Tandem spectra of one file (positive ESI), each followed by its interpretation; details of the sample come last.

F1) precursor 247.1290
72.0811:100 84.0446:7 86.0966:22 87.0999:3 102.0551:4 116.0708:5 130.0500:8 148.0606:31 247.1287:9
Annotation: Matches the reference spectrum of Val-Glu. Formula C10H18N2O5, ion [M+H]+, structure CC(C)C(N)C(=O)NC(CCC(=O)O)C(=O)O. It comes off at 83 s.
Assigned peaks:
72.0811 = C4H10N+ valine immonium
84.0446 = C4H6NO+
102.0551 = C4H8NO2+
130.0500 = C5H8NO3+
148.0606 = C5H10NO4+ (*NC(CCC(=O)O)C(=O)O)
247.1287 = C10H19N2O5+ precursor

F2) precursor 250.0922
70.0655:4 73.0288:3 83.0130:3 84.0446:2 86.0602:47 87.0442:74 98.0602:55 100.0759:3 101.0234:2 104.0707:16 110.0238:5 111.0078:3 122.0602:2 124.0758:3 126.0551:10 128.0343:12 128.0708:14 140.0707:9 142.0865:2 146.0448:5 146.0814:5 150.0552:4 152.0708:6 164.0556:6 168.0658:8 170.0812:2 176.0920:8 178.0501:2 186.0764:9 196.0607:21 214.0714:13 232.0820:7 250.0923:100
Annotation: Likely formula C9H15NO7 ([M+H]+, ion C9H16NO7+). Class: Carboxylic acids and derivatives. It comes off at 85 s.
Assigned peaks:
70.0655 = C4H8N+
86.0602 = C4H8NO+
87.0442 = C4H7O2+
98.0602 = C5H8NO+
100.0759 = C5H10NO+
104.0707 = C4H10NO2+
110.0238 = C5H4NO2+
124.0758 = C7H10NO+
126.0551 = C6H8NO2+
128.0343 = C5H6NO3+
128.0708 = C6H10NO2+
140.0707 = C7H10NO2+
146.0448 = C5H8NO4+
146.0814 = C6H12NO3+
150.0552 = C8H8NO2+
152.0708 = C8H10NO2+ (loss of CH6O5)
164.0556 = C5H10NO5+ (loss of C4H6O2)
168.0658 = C8H10NO3+ (loss of CH6O4)
176.0920 = C7H14NO4+ (loss of C2H2O3)
186.0764 = C8H12NO4+ (loss of CH2O2 + H2O)
196.0607 = C9H10NO4+ (loss of 3 H2O)
214.0714 = C9H12NO5+ (loss of 2 H2O)
232.0820 = C9H14NO6+ (loss of H2O)
250.0923 = C9H16NO7+ precursor

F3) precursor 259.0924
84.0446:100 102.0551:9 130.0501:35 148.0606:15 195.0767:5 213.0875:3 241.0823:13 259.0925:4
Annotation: Composition C10H15N2O6+; not identified further. It comes off at 86 s.
Assigned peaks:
84.0446 = C4H6NO+
102.0551 = C4H8NO2+
130.0501 = C5H8NO3+
148.0606 = C5H10NO4+
195.0767 = C9H11N2O3+ (loss of CH2O2 + H2O)
241.0823 = C10H13N2O5+ (loss of H2O)
259.0925 = C10H15N2O6+ precursor

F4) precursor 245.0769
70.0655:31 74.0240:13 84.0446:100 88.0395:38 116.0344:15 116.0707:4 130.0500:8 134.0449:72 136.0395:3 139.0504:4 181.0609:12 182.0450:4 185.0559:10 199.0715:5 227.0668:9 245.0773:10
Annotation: Composition C9H13N2O6+; not identified further. It comes off at 87 s.
Assigned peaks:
70.0655 = C4H8N+
74.0240 = C2H4NO2+
84.0446 = C4H6NO+
88.0395 = C3H6NO2+
116.0344 = C4H6NO3+
130.0500 = C5H8NO3+
134.0449 = C4H8NO4+
139.0504 = C6H7N2O2+
181.0609 = C8H9N2O3+ (loss of CH2O2 + H2O)
182.0450 = C8H8NO4+ (loss of CH5NO2)
185.0559 = C7H9N2O4+ (loss of C2H4O2)
199.0715 = C8H11N2O4+ (loss of CH2O2)
227.0668 = C9H11N2O5+ (loss of H2O)
245.0773 = C9H13N2O6+ precursor

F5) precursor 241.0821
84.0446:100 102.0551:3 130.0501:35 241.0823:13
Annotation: Composition C10H13N2O5+; not identified further. It comes off at 87 s.
Assigned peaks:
84.0446 = C4H6NO+
130.0501 = C5H8NO3+
241.0823 = C10H13N2O5+ precursor

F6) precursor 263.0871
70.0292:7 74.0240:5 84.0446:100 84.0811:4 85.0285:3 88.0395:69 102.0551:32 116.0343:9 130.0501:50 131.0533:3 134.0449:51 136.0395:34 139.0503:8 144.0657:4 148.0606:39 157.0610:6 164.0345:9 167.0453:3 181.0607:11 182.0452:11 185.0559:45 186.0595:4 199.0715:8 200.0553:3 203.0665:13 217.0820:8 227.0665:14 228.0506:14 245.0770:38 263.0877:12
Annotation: Neutral formula C9H14N2O7 ([M+H]+); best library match Asp-Glu, SMILES NC(CC(=O)O)C(=O)NC(CCC(=O)O)C(=O)O. It comes off at 87 s.
Assigned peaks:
70.0292 = C3H4NO+
84.0446 = C4H6NO+
85.0285 = C4H5O2+
88.0395 = C3H6NO2+
102.0551 = C4H8NO2+
130.0501 = C5H8NO3+
136.0395 = C7H6NO2+
148.0606 = C5H10NO4+ (*NC(CCC(=O)O)C(=O)O)
157.0610 = C6H9N2O3+
164.0345 = C8H6NO3+ (loss of CH9NO4)
181.0607 = C8H9N2O3+ (loss of CH6O4)
182.0452 = C8H8NO4+ (loss of CH7NO3)
185.0559 = C7H9N2O4+ (loss of C2H6O3)
199.0715 = C8H11N2O4+ (loss of CH2O2 + H2O)
200.0553 = C8H10NO5+ (loss of CH5NO2)
203.0665 = C7H11N2O5+ (loss of C2H4O2)
217.0820 = C8H13N2O5+ (loss of CH2O2)
227.0665 = C9H11N2O5+ (loss of 2 H2O)
228.0506 = C9H10NO6+ (loss of H2O + NH3)
245.0770 = C9H13N2O6+ (loss of H2O)
263.0877 = C9H15N2O7+ precursor

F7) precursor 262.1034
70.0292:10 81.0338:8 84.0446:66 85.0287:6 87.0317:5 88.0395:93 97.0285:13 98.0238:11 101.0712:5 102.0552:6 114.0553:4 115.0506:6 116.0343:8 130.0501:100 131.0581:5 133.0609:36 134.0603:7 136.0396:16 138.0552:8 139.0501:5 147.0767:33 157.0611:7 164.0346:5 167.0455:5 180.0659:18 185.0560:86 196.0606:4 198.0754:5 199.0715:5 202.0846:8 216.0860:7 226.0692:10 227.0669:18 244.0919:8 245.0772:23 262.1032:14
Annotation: Likely formula C9H15N3O6 ([M+H]+, ion C9H16N3O6+). It comes off at 87 s.
Assigned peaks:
70.0292 = C3H4NO+
81.0338 = C5H5O+
84.0446 = C4H6NO+
85.0287 = C4H5O2+
88.0395 = C3H6NO2+
97.0285 = C5H5O2+
98.0238 = C4H4NO2+
101.0712 = C4H9N2O+
102.0552 = C4H8NO2+
114.0553 = C5H8NO2+
115.0506 = C4H7N2O2+
116.0343 = C4H6NO3+
130.0501 = C5H8NO3+
133.0609 = C4H9N2O3+
134.0603 = C8H8NO+
136.0396 = C7H6NO2+
138.0552 = C7H8NO2+
139.0501 = C6H7N2O2+
147.0767 = C5H11N2O3+
157.0611 = C6H9N2O3+
164.0346 = C8H6NO3+ (loss of CH10N2O3)
167.0455 = C7H7N2O3+ (loss of C2H9NO3)
185.0560 = C7H9N2O4+ (loss of C2H7NO2)
199.0715 = C8H11N2O4+ (loss of CH5NO2)
227.0669 = C9H11N2O5+ (loss of H2O + NH3)
245.0772 = C9H13N2O6+ (loss of NH3)
262.1032 = C9H16N3O6+ precursor
Candidates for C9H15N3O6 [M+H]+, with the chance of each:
NC(=O)CCC(NC(=O)CC(N)C(=O)O)C(=O)O 0.27
aspartylglutamine, NC(=O)CCC(NC(=O)C(N)CC(=O)O)C(=O)O 0.12
gamma-Glutamylasparagine, NC(=O)CC(NC(=O)CCC(N)C(=O)O)C(=O)O 0.06
something else 0.55

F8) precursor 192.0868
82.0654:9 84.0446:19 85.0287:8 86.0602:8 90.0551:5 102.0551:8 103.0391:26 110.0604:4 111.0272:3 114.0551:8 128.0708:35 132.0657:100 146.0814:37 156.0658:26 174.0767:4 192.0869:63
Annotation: Likely formula C7H13NO5 ([M+H]+, ion C7H14NO5+). It comes off at 87 s.
Assigned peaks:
82.0654 = C5H8N+
84.0446 = C4H6NO+
85.0287 = C4H5O2+
86.0602 = C4H8NO+
90.0551 = C3H8NO2+
102.0551 = C4H8NO2+ (loss of C3H6O3)
103.0391 = C4H7O3+ (loss of C3H7NO2)
110.0604 = C6H8NO+ (loss of CH6O4)
114.0551 = C5H8NO2+ (loss of C2H6O3)
128.0708 = C6H10NO2+ (loss of CH2O2 + H2O)
132.0657 = C5H10NO3+ (loss of C2H4O2)
146.0814 = C6H12NO3+ (loss of CH2O2)
156.0658 = C7H10NO3+ (loss of 2 H2O)
174.0767 = C7H12NO4+ (loss of H2O)
192.0869 = C7H14NO5+ precursor
Candidates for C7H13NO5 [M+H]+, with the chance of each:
CC(NC(C(=O)O)C(C)O)C(=O)O 0.08
2-(2-carboxyethylamino)-3-hydroxybutanoic acid, CC(O)C(NCCC(=O)O)C(=O)O 0.04
CC(CC(=O)O)NC(CO)C(=O)O 0.04
2-(2-hydroxypropylamino)butanedioic acid, CC(O)CNC(CC(=O)O)C(=O)O 0.04
something else 0.80

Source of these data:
Species: Solanum lycopersicum
Acquired on: Q Exactive
Extract: methanol-water (1:1)
Material: Endocarp
Method: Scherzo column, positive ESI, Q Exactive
Dataset: Tomato Endophyte Positive Mode
